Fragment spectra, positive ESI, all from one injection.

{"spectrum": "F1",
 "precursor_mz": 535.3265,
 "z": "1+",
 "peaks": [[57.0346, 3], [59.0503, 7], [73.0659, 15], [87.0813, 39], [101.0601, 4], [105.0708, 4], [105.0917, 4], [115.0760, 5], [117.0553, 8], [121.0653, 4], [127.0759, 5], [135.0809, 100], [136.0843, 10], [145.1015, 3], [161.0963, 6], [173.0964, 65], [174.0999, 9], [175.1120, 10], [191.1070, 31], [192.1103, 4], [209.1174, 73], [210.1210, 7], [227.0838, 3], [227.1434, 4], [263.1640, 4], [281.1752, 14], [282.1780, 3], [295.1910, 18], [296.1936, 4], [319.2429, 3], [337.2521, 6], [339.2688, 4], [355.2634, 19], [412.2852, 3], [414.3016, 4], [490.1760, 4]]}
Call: Likely formula C30H46O8 ([M+H]+, ion C30H47O8+). Observed at 642 s.
Peaks:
  73.0659 C4H9O+
  87.0813 C5H11O+
  101.0601 C5H9O2+
  105.0708 C8H9+
  115.0760 C6H11O2+
  117.0553 C5H9O3+
  121.0653 C8H9O+
  127.0759 C7H11O2+
  135.0809 C9H11O+
  161.0963 C11H13O+
  173.0964 C12H13O+
  175.1120 C12H15O+
  191.1070 C12H15O2+
  209.1174 C12H17O3+
  263.1640 C16H23O3+
  281.1752 C16H25O4+
  295.1910 C17H27O4+
  337.2521 C24H33O+ (C6H14O7 lost)
  355.2634 C24H35O2+ (C6H12O6 lost)

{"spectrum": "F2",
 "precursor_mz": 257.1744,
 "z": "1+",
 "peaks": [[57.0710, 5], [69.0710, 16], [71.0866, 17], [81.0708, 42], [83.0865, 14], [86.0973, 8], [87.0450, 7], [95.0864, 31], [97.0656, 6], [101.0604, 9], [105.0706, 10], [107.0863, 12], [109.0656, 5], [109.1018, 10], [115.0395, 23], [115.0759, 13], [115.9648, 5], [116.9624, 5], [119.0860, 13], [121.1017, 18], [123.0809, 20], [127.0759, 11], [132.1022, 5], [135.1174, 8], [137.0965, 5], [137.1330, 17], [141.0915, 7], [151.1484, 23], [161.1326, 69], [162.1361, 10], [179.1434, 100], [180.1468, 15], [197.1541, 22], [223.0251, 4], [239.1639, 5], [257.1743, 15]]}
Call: Likely formula C14H24O4 ([M+H]+, ion C14H25O4+). Observed at 638 s.
Peaks:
  57.0710 C4H9+
  69.0710 C5H9+ (C9H16O4 lost)
  71.0866 C5H11+ (C9H14O4 lost)
  81.0708 C6H9+ (C8H16O4 lost)
  83.0865 C6H11+ (C8H14O4 lost)
  87.0450 C4H7O2+ (C10H18O2 lost)
  95.0864 C7H11+ (C7H14O4 lost)
  97.0656 C6H9O+ (C8H16O3 lost)
  101.0604 C5H9O2+ (C9H16O2 lost)
  105.0706 C8H9+ (C6H16O4 lost)
  107.0863 C8H11+ (C6H14O4 lost)
  109.0656 C7H9O+ (C7H16O3 lost)
  109.1018 C8H13+ (C6H12O4 lost)
  115.0395 C5H7O3+ (C9H18O lost)
  115.0759 C6H11O2+ (C8H14O2 lost)
  119.0860 C9H11+ (C5H14O4 lost)
  121.1017 C9H13+ (C5H12O4 lost)
  123.0809 C8H11O+ (C6H14O3 lost)
  127.0759 C7H11O2+ (C7H14O2 lost)
  135.1174 C10H15+ (C4H10O4 lost)
  137.0965 C9H13O+ (C5H12O3 lost)
  137.1330 C10H17+ (C4H8O4 lost)
  141.0915 C8H13O2+ (C6H12O2 lost)
  151.1484 C11H19+ (C3H6O4 lost)
  161.1326 C12H17+ (C2H8O4 lost)
  179.1434 C12H19O+ (C2H6O3 lost)
  197.1541 C12H21O2+ (C2H4O2 lost)
  239.1639 C14H23O3+ (H2O lost)
  257.1743 C14H25O4+ precursor

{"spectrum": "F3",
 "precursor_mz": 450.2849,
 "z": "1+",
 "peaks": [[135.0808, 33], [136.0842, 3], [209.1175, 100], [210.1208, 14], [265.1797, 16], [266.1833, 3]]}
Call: Likely formula C25H36O6 ([M+NH4]+, ion C25H40NO6+). Class: Benzene and substituted derivatives. Observed at 641 s.
Peaks:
  135.0808 C9H11O+
  209.1175 C12H17O3+
  265.1797 C16H25O3+ (C9H15NO3 lost)
Chance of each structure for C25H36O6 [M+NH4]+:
  CCCCOCC(O)COc1ccc(C(C)(C)c2ccc(OCC(O)CO)cc2)cc1, p=46%
  not listed, p=54%

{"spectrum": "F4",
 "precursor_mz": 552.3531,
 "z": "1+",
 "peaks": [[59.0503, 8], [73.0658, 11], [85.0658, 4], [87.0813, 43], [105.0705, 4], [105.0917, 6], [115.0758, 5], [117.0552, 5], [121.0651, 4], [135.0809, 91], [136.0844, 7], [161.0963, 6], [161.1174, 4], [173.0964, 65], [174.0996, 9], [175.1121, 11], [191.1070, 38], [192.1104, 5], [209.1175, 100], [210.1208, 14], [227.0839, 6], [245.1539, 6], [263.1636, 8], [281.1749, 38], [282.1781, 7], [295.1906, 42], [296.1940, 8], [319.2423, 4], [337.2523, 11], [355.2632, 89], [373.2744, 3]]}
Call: The ion is C30H50NO8+. Another ion of the same compound would help confirm this. Observed at 641 s.
Peaks:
  59.0503 C3H7O+
  73.0658 C4H9O+
  87.0813 C5H11O+
  105.0917 C5H13O2+
  115.0758 C6H11O2+
  117.0552 C5H9O3+
  135.0809 C9H11O+
  161.0963 C11H13O+
  173.0964 C12H13O+
  175.1121 C12H15O+
  191.1070 C12H15O2+
  209.1175 C12H17O3+
  245.1539 C16H21O2+
  263.1636 C16H23O3+
  281.1749 C16H25O4+
  295.1906 C17H27O4+
  355.2632 C24H35O2+ (C6H15NO6 lost)

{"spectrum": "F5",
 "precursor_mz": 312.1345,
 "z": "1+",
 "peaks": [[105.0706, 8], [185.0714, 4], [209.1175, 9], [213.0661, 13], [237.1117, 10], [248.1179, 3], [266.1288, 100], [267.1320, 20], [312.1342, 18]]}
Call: Likely formula C17H17N3O3 ([M+H]+, ion C17H18N3O3+). Observed at 637 s.
Peaks:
  105.0706 C8H9+
  213.0661 C12H9N2O2+ (C5H9NO lost)
  266.1288 C16H16N3O+ (CH2O2 lost)
  312.1342 C17H18N3O3+ precursor
Chance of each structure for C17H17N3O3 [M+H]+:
  CC(C)C(NC(=O)c1cc2c(cn1)[nH]c1ccccc12)C(=O)O, p=31%
  CC(C)C(NC(=O)c1nccc2c1[nH]c1ccccc12)C(=O)O (in silico), p=9%
  not listed, p=60%

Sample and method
Organism or sample type: Fusarium fujikuroi
Mass spectrometer: Q Exactive
Medium: low-nitrogen ICI medium (6 mM NH4NO3)
Material: culture extract
Treatment: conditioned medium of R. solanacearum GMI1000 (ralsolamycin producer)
Study: Fusarium
